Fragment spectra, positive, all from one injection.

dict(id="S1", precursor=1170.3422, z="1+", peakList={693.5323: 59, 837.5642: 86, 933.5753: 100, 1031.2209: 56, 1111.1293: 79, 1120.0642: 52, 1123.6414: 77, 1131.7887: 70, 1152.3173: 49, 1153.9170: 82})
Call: No annotation. It comes off at 25.4 min.

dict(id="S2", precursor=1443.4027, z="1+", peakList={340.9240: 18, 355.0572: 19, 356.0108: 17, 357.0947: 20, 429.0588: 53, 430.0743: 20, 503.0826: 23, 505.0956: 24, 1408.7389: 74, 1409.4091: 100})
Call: Unknown. It comes off at 23.8 min.

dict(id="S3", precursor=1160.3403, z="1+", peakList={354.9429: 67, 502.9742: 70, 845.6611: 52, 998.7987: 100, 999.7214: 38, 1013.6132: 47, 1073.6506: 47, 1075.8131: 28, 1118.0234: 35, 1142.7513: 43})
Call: Not annotated. It comes off at 23.1 min.

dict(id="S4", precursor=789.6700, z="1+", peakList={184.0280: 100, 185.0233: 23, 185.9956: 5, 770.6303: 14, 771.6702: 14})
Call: Unknown. It comes off at 23.3 min.

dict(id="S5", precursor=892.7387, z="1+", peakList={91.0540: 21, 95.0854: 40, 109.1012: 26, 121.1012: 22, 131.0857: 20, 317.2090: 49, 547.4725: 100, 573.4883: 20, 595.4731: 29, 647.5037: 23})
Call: Level 3: TG 54:8 | C57H94O6 | [M+NH4]+. Sum composition; the individual chains are not resolved. It comes off at 26.3 min.
Peak assignments: 91.0540 C7H7+; 95.0854 C7H11+; 109.1012 C8H13+; 121.1012 C9H13+; 131.0857 C10H11+; 547.4725 C35H63O4+; 573.4883 C37H65O4+; 595.4731 C39H63O4+; 647.5037 C43H67O4+

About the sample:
Organism or sample type: Homo sapiens
Instrument: LTQ Velos ETD
Study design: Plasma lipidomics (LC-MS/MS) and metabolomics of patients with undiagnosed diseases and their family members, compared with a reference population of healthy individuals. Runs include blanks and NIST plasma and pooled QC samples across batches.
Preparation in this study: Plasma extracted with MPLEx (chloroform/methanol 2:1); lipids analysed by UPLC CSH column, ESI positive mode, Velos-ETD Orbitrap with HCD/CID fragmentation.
Method: LC-MS/MS lipidomics, positive mode
Clinical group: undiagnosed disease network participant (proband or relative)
Material: blood plasma
Project: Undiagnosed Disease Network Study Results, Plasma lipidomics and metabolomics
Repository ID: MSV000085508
